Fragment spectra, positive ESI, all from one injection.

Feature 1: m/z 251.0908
strong (>30%): 144.0556 [C10H8O+•] 145.0267 [C9H5O2+ (C4H10O3 lost)] 149.0585 [C9H9O2+ (C4H6O3 lost)] 151.0368 [C8H7O3+ (C5H8O2 lost)] 159.0809 172.0515 [C11H8O2+•] 177.0538 [C10H9O3+ (C3H6O2 lost)] 187.0742 [C12H11O2+ (CH2O2 + H2O lost)] 215.0693 [C13H11O3+ (2 H2O lost)] 218.0561 [C12H10O4+•] 233.0809
medium (5-30%): 91.0546 [C7H7+ (C6H8O5 lost)] 117.0338 128.0603 [C10H8+•] 131.0466 131.0844 [C10H11+ (C3H4O5 lost)] 147.0430 [C9H7O2+ (C4H8O3 lost)] 161.0597 179.0302 190.0622 [C11H10O3+•] 193.0456 200.0465 [C12H8O3+•] 201.0511 203.0309 205.0869 217.0480 [C12H9O4+ (CH6O lost)] 219.0595 235.0613
Annotation?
C13H15O5+; most likely C13H14O5 as [M+H]+. No structure assigned. Retention 2.7 min.
Chance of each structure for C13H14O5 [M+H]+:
- COc1cc(O)cc2c(CCO)c(C)oc(=O)c12: 0.07
- Citrinin, CC1=C2C(=COC(C)C2C)C(=O)C(C(=O)O)=C1O: 0.05
- not listed: 0.88

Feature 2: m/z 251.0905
strong (>30%): 207.0643 [C11H11O4+ (C2H4O lost)]
medium (5-30%): 117.0319 [C8H5O+ (C5H10O4 lost)] 145.0262 149.0588 [C9H9O2+ (C4H6O3 lost)] 161.0589 [C10H9O2+ (C3H6O3 lost)] 167.0329 [C8H7O4+ (C5H8O lost)] 177.0532 [C10H9O3+ (C3H6O2 lost)] 189.0534 [C11H9O3+ (C2H6O2 lost)] 208.0687 233.0810 251.0905 [precursor]
weak (<5%): 121.0246 133.0621 149.0231 151.0393 159.0806 179.0677 187.0734 [C12H11O2+ (CH2O2 + H2O lost)] 191.0683 192.0405 206.0589
Identity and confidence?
C13H15O5+; most likely C13H14O5 as [M+H]+. No structure assigned. Likely class: Benzopyrans. Retention 2.7 min.
Chance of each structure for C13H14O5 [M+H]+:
- 2-(2'-hydroxypropyl)-5-methyl-7,8-dihydroxy-chromone, Cc1cc(O)c(O)c2oc(CC(C)O)cc(=O)c12: 0.24
- not listed: 0.76

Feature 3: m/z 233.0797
strong (>30%): 174.0659 [C11H10O2+•] 190.0611 [C11H10O3+•] 205.0848 [C12H13O3+ (CO lost)] 233.0802 [precursor]
medium (5-30%): 144.0558 [C10H8O+•] 145.0628 [C10H9O+ (C3H4O3 lost)] 147.0442 147.0775 148.0498 151.0353 155.0569 159.0791 [C11H11O+ (C2H2O3 lost)] 161.0597 162.0671 [C10H10O2+•] 173.0608 175.0370 [C10H7O3+ (C3H6O lost)] 175.0720 177.0883 187.0743 [C12H11O2+ (CH2O2 lost)] 191.0614 201.0521 [C12H9O3+ (CH4O lost)] 204.0757 231.0655
weak (<5%): 91.0515 116.0588 149.0956 [C10H13O+ (C3O3 lost)] 172.0505 189.0538 [C11H9O3+ (C2H4O lost)]
Best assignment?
Ion formula C13H13O4+; adduct and structure open. May be an in-source fragment of scan 1. Retention 2.8 min.

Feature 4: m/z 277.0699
strong (>30%): 190.0612 [C11H10O3+•] 205.0849 [C12H13O3+ (C2O3 lost)] 233.0798 [C13H13O4+ (CO2 lost)]
medium (5-30%): 144.0560 145.0630 [C10H9O+ (C4H4O5 lost)] 147.0430 [C9H7O2+ (C5H6O4 lost)] 147.0786 [C10H11O+ (C4H2O5 lost)] 159.0790 [C11H11O+ (C3H2O5 lost)] 160.0500 [C10H8O2+•] 161.0578 [C10H9O2+ (C4H4O4 lost)] 162.0667 [C10H10O2+•] 173.0580 [C11H9O2+ (C3H4O4 lost)] 174.0660 [C11H10O2+•] 175.0378 [C10H7O3+ (C4H6O3 lost)] 175.0737 [C11H11O2+ (C3H2O4 lost)] 177.0902 [C11H13O2+ (C3O4 lost)] 187.0738 [C12H11O2+ (C2H2O4 lost)] 191.0648 201.0546 203.0697 [C12H11O3+ (C2H2O3 lost)] 204.0762 [C12H12O3+•] 206.0900 231.0646 [C13H11O4+ (CH2O2 lost)] 234.0816
weak (<5%): 117.0694 [C9H9+ (C5H4O6 lost)] 148.0495 207.0622 218.0557
Which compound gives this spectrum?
Level 2: C14H12O6 | [M+H]+ | COc1cc(O)c2c(c1)C1(OC2=O)C(=O)C(=O)CC1C. Retention 2.8 min.

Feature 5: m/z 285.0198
strong (>30%): 92.0484 [C6H6N+ (*c1ccc(N)cc1)] 108.0430 [C6H6NO+ (C4H4ClN3OS lost)] 156.0103 [C6H6NO2S+ (*S(=O)(=O)c1ccc(N)cc1)]
medium (5-30%): 110.0591 [C6H8NO+ (C4H2ClN3OS lost)] 130.0153 [C4H5ClN3+ (*Nc1ccc(Cl)nn1)]
weak (<5%): 65.0371 [C5H5+] 80.0482 [C5H6N+] 93.0527 109.0456 120.0544 [C6H6N3+ (C4H4ClNO2S lost)] 132.0111 157.0130 158.0061
Which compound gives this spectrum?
Level 2: Sulfachloropyridazine | C10H9ClN4O2S | [M+H]+ | Nc1ccc(S(=O)(=O)Nc2ccc(Cl)nn2)cc1. (Benzenoids / Benzene and substituted derivatives). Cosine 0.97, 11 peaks. Retention 2.8 min.

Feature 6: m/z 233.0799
strong (>30%): 190.0606 [C11H10O3+•] 205.0840 [C12H13O3+ (CO lost)]
medium (5-30%): 144.0558 145.0626 147.0432 [C9H7O2+ (C4H6O2 lost)] 155.0558 159.0789 [C11H11O+ (C2H2O3 lost)] 160.0508 161.0599 162.0647 173.0577 [C11H9O2+ (C2H4O2 lost)] 174.0666 [C11H10O2+•] 175.0367 [C10H7O3+ (C3H6O lost)] 175.0736 [C11H11O2+ (C2H2O2 lost)] 177.0901 [C11H13O2+ (C2O2 lost)] 189.0531 [C11H9O3+ (C2H4O lost)] 191.0655 201.0548 204.0769 [C12H12O3+•] 233.0801 [precursor]
weak (<5%): 115.0538 [C9H7+ (C4H6O4 lost)] 116.0595 117.0668 146.0702 147.0782 187.0743 [C12H11O2+ (CH2O2 lost)] 203.0691 [C12H11O3+ (CH2O lost)] 231.0652
Best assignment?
Ion formula C13H13O4+; adduct and structure open. Retention 2.8 min.

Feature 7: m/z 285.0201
strong (>30%): 92.0483 [C6H6N+ (*c1ccc(N)cc1)] 108.0427 [C6H6NO+ (C4H4ClN3OS lost)] 156.0098 [C6H6NO2S+ (*S(=O)(=O)c1ccc(N)cc1)]
medium (5-30%): 65.0372 [C5H5+] 79.0526 93.0513 130.0136 158.0043
weak (<5%): 80.0504 81.0688 97.0640 109.0492 [C4H5N4+ (C6H5ClO2S lost)] 110.0592 [C6H8NO+ (C4H2ClN3OS lost)] 121.1009 132.0132 139.0733 145.0975 157.0105 177.0190 179.1058 180.0097 184.0761 201.0538 221.1151 227.0515 251.0339
What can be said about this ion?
Neutral formula C10H9ClN4O2S ([M+H]+); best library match Sulfachloropyridazine, SMILES c1cc(NS(=O)(=O)c2ccc(N)cc2)nnc1Cl. (Benzene and substituted derivatives). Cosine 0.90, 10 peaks. Retention 2.8 min.

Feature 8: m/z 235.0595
strong (>30%): 151.0378 [C8H7O3+ (C4H4O2 lost)] 190.0617 [C11H10O3+•] 191.0683 [C11H11O3+ (CO2 lost)] 217.0476 [C12H9O4+ (H2O lost)] 235.0591 [precursor]
medium (5-30%): 135.0785 [C9H11O+ (C3O4 lost)] 152.0407 161.0581 [C10H9O2+ (C2H2O3 lost)] 193.0486 [C10H9O4+ (C2H2O lost)]
weak (<5%): 95.0486 125.0589 148.0513 162.0650 163.0724 173.0570 176.0451 189.0558 192.0739 218.0518
Annotation?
C12H11O5+; most likely C12H10O5 as [M+H]+. No structure assigned. Retention 2.8 min.
Chance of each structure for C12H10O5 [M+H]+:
- Cc1cc(O)cc2oc(CC(=O)O)cc(=O)c12 (in silico): 0.09
- 2-(5-hydroxy-7-methyl-2-oxochromen-4-yl)acetic acid, Cc1cc(O)c2c(CC(=O)O)cc(=O)oc2c1: 0.05
- COc1ccc2c(CC(=O)O)cc(=O)oc2c1: 0.03
- not listed: 0.83

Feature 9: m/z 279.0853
strong (>30%): 147.0433 [C9H7O2+ (C5H8O4 lost)] 175.0380 [C10H7O3+ (C4H8O3 lost)] 185.0588 [C12H9O2+ (C2H6O4 lost)] 213.0532 [C13H9O3+ (CH6O3 lost)] 241.0481
medium (5-30%): 128.0613 157.0648 176.0408 181.0483 [C9H9O4+ (C5H6O2 lost)] 186.0605 187.0751 [C12H11O2+ (C2H4O4 lost)] 189.0528 [C11H9O3+ (C3H6O3 lost)] 190.0601 191.0333 [C10H7O4+ (C4H8O2 lost)] 193.0478 [C10H9O4+ (C4H6O2 lost)] 195.0438 [C13H7O2+ (CH8O4 lost)] 197.0586 [C13H9O2+ (CH6O4 lost)] 203.0685 [C12H11O3+ (C2H4O3 lost)] 214.0586 215.0686 [C13H11O3+ (CH2O2 + H2O lost)] 216.0422 217.0492 [C12H9O4+ (C2H6O2 lost)] 231.0646 [C13H11O4+ (CH4O2 lost)] 242.0523 243.0635 [C14H11O4+ (2 H2O lost)] 244.0349 259.0590 260.0626
Annotation?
C14H15O6+; most likely C14H14O6 as [M+H]+. No structure assigned. Retention 2.8 min.

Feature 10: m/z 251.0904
strong (>30%): 177.0532 [C10H9O3+ (C3H6O2 lost)] 205.0482 [C11H9O4+ (C2H6O lost)] 233.0803 [C13H13O4+ (H2O lost)]
medium (5-30%): 144.0549 145.0627 [C10H9O+ (C3H6O4 lost)] 159.0788 [C11H11O+ (C2H4O4 lost)] 177.0903 [C11H13O2+ (C2H2O3 lost)] 178.0564 187.0723 205.0843 [C12H13O3+ (CH2O2 lost)]
weak (<5%): 106.0407 115.0520 117.0702 121.0643 [C8H9O+ (C5H6O4 lost)] 128.0600 129.0701 134.0355 137.0575 147.0409 149.0597 149.0951 [C10H13O+ (C3H2O4 lost)] 155.0585 162.0656 190.0617 206.0524 234.0824
Best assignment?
C13H15O5+; most likely C13H14O5 as [M+H]+. No structure assigned. Likely class: Coumarins and derivatives. Retention 3.1 min.

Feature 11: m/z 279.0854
strong (>30%): 205.0484 [C11H9O4+ (C3H6O2 lost)] 207.0643 [C11H11O4+ (C3H4O2 lost)] 220.0719 [C12H12O4+•] 235.0598 [C12H11O5+ (C2H4O lost)] 248.0675 [C13H12O5+•] 263.0905
medium (5-30%): 129.0683 [C10H9+ (C4H6O6 lost)] 163.0370 [C9H7O3+ (C5H8O3 lost)] 163.0756 174.0670 [C11H10O2+•] 175.0750 [C11H11O2+ (C3H4O4 lost)] 177.0533 [C10H9O3+ (C4H6O3 lost)] 179.0327 [C9H7O4+ (C5H8O2 lost)] 179.0691 [C10H11O3+ (C4H4O3 lost)] 187.0736 [C12H11O2+ (C2H4O4 lost)] 189.0534 [C11H9O3+ (C3H6O3 lost)] 189.0905 [C12H13O2+ (C2H2O4 lost)] 191.0698 [C11H11O3+ (C3H4O3 lost)] 192.0407 [C10H8O4+•] 203.0691 [C12H11O3+ (C2H4O3 lost)] 215.0701 [C13H11O3+ (CH2O2 + H2O lost)] 217.0849 [C13H13O3+ (CH2O3 lost)] 220.0357 233.0436 [C12H9O5+ (C2H6O lost)] 235.0930 264.0942
weak (<5%): 188.0455 208.0681
Identity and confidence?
C14H15O6+; most likely C14H14O6 as [M+H]+. No structure assigned. Retention 3.2 min.

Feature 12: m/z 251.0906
strong (>30%): 177.0535 [C10H9O3+ (C3H6O2 lost)] 205.0495 233.0806 [C13H13O4+ (H2O lost)]
medium (5-30%): 121.0626 145.0613 147.0453 149.0574 149.0916 159.0785 [C11H11O+ (C2H4O4 lost)] 160.0524 162.0681 177.0904 [C11H13O2+ (C2H2O3 lost)] 178.0563 187.0742 [C12H11O2+ (CH2O2 + H2O lost)] 205.0866
weak (<5%): 93.0686 [C7H9+ (C6H6O5 lost)] 107.0513 109.0647 [C7H9O+ (C6H6O4 lost)] 125.0576 131.0836 [C10H11+ (C3H4O5 lost)] 147.0792 162.0292 174.0688 175.0371 190.0594 191.1539 206.0569 234.0811
Annotation?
Ion formula C13H15O5+; adduct and structure open. This ion alone may not settle the call. Retention 3.2 min.

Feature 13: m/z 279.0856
strong (>30%): 205.0487 [C11H9O4+ (C3H6O2 lost)] 233.0799 [C13H13O4+ (CH2O2 lost)] 261.0749 [C14H13O5+ (H2O lost)]
medium (5-30%): 141.0686 [C11H9+ (C3H6O6 lost)] 145.0631 [C10H9O+ (C4H6O5 lost)] 159.0787 [C11H11O+ (C3H4O5 lost)] 173.0580 [C11H9O2+ (C3H6O4 lost)] 174.0662 [C11H10O2+•] 175.0379 [C10H7O3+ (C4H8O3 lost)] 177.0542 [C10H9O3+ (C4H6O3 lost)] 187.0742 [C12H11O2+ (C2H4O4 lost)] 189.0901 [C12H13O2+ (C2H2O4 lost)] 192.0411 201.0529 [C12H9O3+ (C2H6O3 lost)] 206.0511 215.0694 [C13H11O3+ (CH2O2 + H2O lost)] 217.0850 [C13H13O3+ (CH2O3 lost)] 218.0558 [C12H10O4+•] 229.0486 [C13H9O4+ (CH6O2 lost)] 232.0725 233.0439 [C12H9O5+ (C2H6O lost)] 234.0825
weak (<5%): 128.0611 129.0675 159.0432 [C10H7O2+ (C4H8O4 lost)] 169.0643 [C12H9O+ (C2H6O5 lost)] 200.0459 262.0782
Which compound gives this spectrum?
C14H15O6+; most likely C14H14O6 as [M+H]+. No structure assigned. Retention 3.2 min.

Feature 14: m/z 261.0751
strong (>30%): 128.0608 [C10H8+•] 129.0691 [C10H9+ (C4H4O5 lost)] 174.0664 [C11H10O2+•] 175.0751 [C11H11O2+ (C3H2O3 lost)] 177.0522 189.0901 [C12H13O2+ (C2O3 lost)] 205.0486 [C11H9O4+ (C3H4O lost)] 217.0848 [C13H13O3+ (CO2 lost)] 233.0793 [C13H13O4+ (CO lost)] 261.0742 [precursor]
medium (5-30%): 115.0533 [C9H7+ (C5H6O5 lost)] 145.0637 [C10H9O+ (C4H4O4 lost)] 146.0708 [C10H10O+•] 156.0554 [C11H8O+•] 157.0620 158.0707 [C11H10O+•] 161.0569 184.0499 [C12H8O2+•] 186.0683 187.0742 [C12H11O2+ (C2H2O3 lost)] 189.0526 [C11H9O3+ (C3H4O2 lost)] 190.0611 [C11H10O3+•] 191.0668 201.0551 215.0699 [C13H11O3+ (CH2O2 lost)] 218.0545 [C12H10O4+•] 219.0645 [C12H11O4+ (C2H2O lost)] 233.0440 [C12H9O5+ (C2H4 lost)]
Best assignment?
Ion formula C14H13O5+; adduct and structure open. Retention 3.2 min.

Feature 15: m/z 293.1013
strong (>30%): 197.0589 [C13H9O2+ (C2H8O4 lost)] 201.0894 [C13H13O2+ (C2H4O4 lost)] 211.0757 229.0854 [C14H13O3+ (CH2O2 + H2O lost)] 239.0696 [C15H11O3+ (3 H2O lost)] 257.0803 [C15H13O4+ (2 H2O lost)]
medium (5-30%): 153.0687 [C12H9+ (C3H8O6 lost)] 169.0631 [C12H9O+ (C3H8O5 lost)] 170.0709 173.0928 179.0322 [C9H7O4+ (C6H10O2 lost)] 180.0544 181.0649 183.0805 186.0671 187.0744 [C12H11O2+ (C3H6O4 lost)] 188.0832 195.0789 [C14H11O+ (CH6O5 lost)] 196.0528 198.0664 [C13H10O2+•] 199.0737 [C13H11O2+ (C2H6O4 lost)] 213.0919 214.0611 [C13H10O3+•] 215.0673 225.0548 230.0911 242.0536 258.0818
Identity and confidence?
C15H17O6+; most likely C15H16O6 as [M+H]+. No structure assigned. Retention 3.4 min.
Chance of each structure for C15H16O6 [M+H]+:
- Altenuene, COc1cc(O)c2c(c1)C1=CC(O)C(O)CC1(C)OC2=O: 0.12
- not listed: 0.88

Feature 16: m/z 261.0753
strong (>30%): 128.0612 [C10H8+•] 129.0682 [C10H9+ (C4H4O5 lost)] 131.0476 [C9H7O+ (C5H6O4 lost)] 157.0630 [C11H9O+ (C3H4O4 lost)] 161.0581 [C10H9O2+ (C4H4O3 lost)] 174.0665 [C11H10O2+•] 186.0665 189.0523 [C11H9O3+ (C3H4O2 lost)] 189.0896 [C12H13O2+ (C2O3 lost)] 217.0851 [C13H13O3+ (CO2 lost)]
medium (5-30%): 115.0535 [C9H7+ (C5H6O5 lost)] 117.0696 [C9H9+ (C5H4O5 lost)] 123.0811 131.0851 [C10H11+ (C4H2O5 lost)] 145.0645 [C10H9O+ (C4H4O4 lost)] 146.0696 155.0602 156.0561 [C11H8O+•] 158.0724 [C11H10O+•] 159.0426 [C10H7O2+ (C4H6O3 lost)] 161.0947 [C11H13O+ (C3O4 lost)] 168.0551 169.0617 171.0801 [C12H11O+ (C2H2O4 lost)] 175.0710 190.0548 199.0753 202.0630
What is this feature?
Level 3: related to the [M+H]+ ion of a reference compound, COc1cc(O)c2c(c1)C1(OC2=O)C(=O)C(=O)CC1C, with -O (-15.9949 Da). So [M+H]+ of C14H12O5. The scaffold is a hypothesis. Retention 3.7 min.

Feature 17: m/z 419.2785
strong (>30%): 419.2788 [precursor]
medium (5-30%): 201.1257 [C14H17O+] 355.2625 [C24H35O2+ (CH2O2 + H2O lost)] 356.2654 383.2573 [C25H35O3+ (2 H2O lost)] 401.2679 [C25H37O4+ (H2O lost)]
weak (<5%): 121.0985 123.0798 [C8H11O+] 133.0995 [C10H13+] 145.1001 [C11H13+] 159.1148 [C12H15+] 187.1098 [C13H15O+] 215.1405 [C15H19O+] 219.1364 [C14H19O2+] 231.1733 [C16H23O+ (C9H16O4 lost)] 241.1581 [C17H21O+ (C8H18O4 lost)] 261.1470 [C16H21O3+ (C9H18O2 lost)] 273.1828 [C18H25O2+ (C7H14O3 lost)] 307.2034 [C22H27O+ (C3H12O4 lost)] 309.2203 [C22H29O+ (C3H10O4 lost)] 325.2155 [C22H29O2+ (C3H10O3 lost)] 327.2336 337.2509 [C24H33O+ (CH6O4 lost)] 340.9958 365.2449 [C25H33O2+ (3 H2O lost)] 381.2422 384.2603 402.2698
Which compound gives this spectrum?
Ion formula probably C25H39O5+. Retention 3.9 min.

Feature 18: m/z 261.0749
strong (>30%): 177.0898 [C11H13O2+ (C3O3 lost)] 205.0860 219.0639 [C12H11O4+ (C2H2O lost)] 261.0746 [precursor]
medium (5-30%): 121.0626 137.0579 [C8H9O2+ (C6H4O3 lost)] 145.0634 [C10H9O+ (C4H4O4 lost)] 149.0951 156.0555 159.0786 [C11H11O+ (C3H2O4 lost)] 162.0663 [C10H10O2+•] 173.0573 178.0938 187.0735 [C12H11O2+ (C2H2O3 lost)] 188.0798 190.0620 191.0703 215.0711 220.0687 233.0788 [C13H13O4+ (CO lost)] 243.0646 [C14H11O4+ (H2O lost)] 259.0610
weak (<5%): 105.0706 107.0496 144.0566 146.0725 163.0744 [C10H11O2+ (C4H2O3 lost)] 206.0868
Which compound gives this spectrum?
Ion formula C14H13O5+; adduct and structure open. Retention 4.0 min.

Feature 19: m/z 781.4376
strong (>30%): 205.0694 [C8H13O6+] 253.1937 [C19H25+] 763.4274
medium (5-30%): 85.0273 [C4H5O2+] 127.0375 [C6H7O3+] 129.0532 [C6H9O3+] 133.1003 [C10H13+] 145.0481 [C6H9O4+] 147.0636 [C6H11O4+] 147.1156 [C11H15+] 157.0996 [C12H13+] 169.0480 [C8H9O4+] 187.0587 [C8H11O5+] 189.0737 [C8H13O5+] 237.0732 [C12H13O5+] 254.1976 255.0844 [C12H15O6+] 255.2079 [C19H27+] 271.2051 [C19H27O+] 315.1076 395.2941 [C27H39O2+] 413.3050 621.3270 622.3294 705.3851 764.4307 765.4343 781.4369 [precursor]
Which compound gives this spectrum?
C41H65O14+; most likely C41H64O14 as [M+H]+. No structure assigned. Likely class: Steroids and steroid derivatives. Retention 4.2 min.

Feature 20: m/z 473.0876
strong (>30%): 415.0804 [C24H15O7+ (C2H2O2 lost)] 427.0805 [C25H15O7+ (CH2O2 lost)] 428.0827 455.0775 473.0868 [precursor]
medium (5-30%): 369.0753 [C23H13O5+ (C3H4O4 lost)] 371.0936 387.0901 399.0890 400.0908 409.0674 [C25H13O6+ (CH2O2 + H2O lost)] 410.0764 411.0829 [C25H15O6+ (CH2O3 lost)] 416.0833 425.0675 426.0686 429.0909 437.0649 445.0949 456.0803
weak (<5%): 97.0626 123.0796 197.0786 209.0770 267.0679 381.0745 [C24H13O5+ (C2H4O4 lost)] 385.0732 441.0580 [C25H13O8+ (CH4O lost)]
Which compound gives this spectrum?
C26H17O9+; most likely C26H16O9 as [M+H]+. No structure assigned. Retention 4.6 min.
Chance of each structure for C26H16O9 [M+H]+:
- Neoclauxin, Cc1cc(O)c2c3c1C(=O)C1C4=C(C(=O)c5coc(=O)c6c(O)cc(C)c4c56)C3(COC2=O)C1O: 0.30
- not listed: 0.70

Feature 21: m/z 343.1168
strong (>30%): 287.0541 [C15H11O6+ (C4H8 lost)] 343.1172 [precursor]
medium (5-30%): 257.0450 259.0595 [C14H11O5+ (C5H8O lost)] 288.0573 301.0700 [C16H13O6+ (C3H6 lost)] 313.1084 326.0761
weak (<5%): 109.0624 109.1010 121.0992 123.0800 125.0586 151.0732 183.0601 211.0947 213.0542 [C13H9O3+ (C6H10O3 lost)] 229.0505 233.0426 258.0436 260.0579 271.0624 275.0535 [C14H11O6+ (C5H8 lost)] 289.0644 302.0769 314.1104 327.0857 341.1017
Annotation?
Ion formula C19H19O6+; adduct and structure open. Retention 4.7 min.

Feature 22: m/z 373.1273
strong (>30%): 343.0806 [C18H15O7+ (C2H6 lost)] 373.1282 [precursor]
medium (5-30%): 123.1151 [C9H15+] 317.0630 [C16H13O7+ (C4H8 lost)] 329.0640 [C17H13O7+ (C3H8 lost)] 344.0836 358.1060
weak (<5%): 81.0688 93.0678 95.0836 99.0408 109.0992 123.0781 133.1001 232.0345 275.0540 [C14H11O6+ (C6H10O lost)] 289.0671 302.0434 303.0378 305.0666 315.0516 316.0520 318.0669 331.1197 340.0990 341.1013 357.0917 359.1065
Which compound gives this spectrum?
C20H21O7+; most likely C20H20O7 as [M+H]+. No structure assigned. Retention 4.7 min.

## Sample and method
Organism: Talaromyces pinophilus
Instrument: impact HD
Preparation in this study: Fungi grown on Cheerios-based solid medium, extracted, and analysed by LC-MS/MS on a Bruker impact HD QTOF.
Medium: Cheerios-based medium
Material: fungal culture extract
Dataset: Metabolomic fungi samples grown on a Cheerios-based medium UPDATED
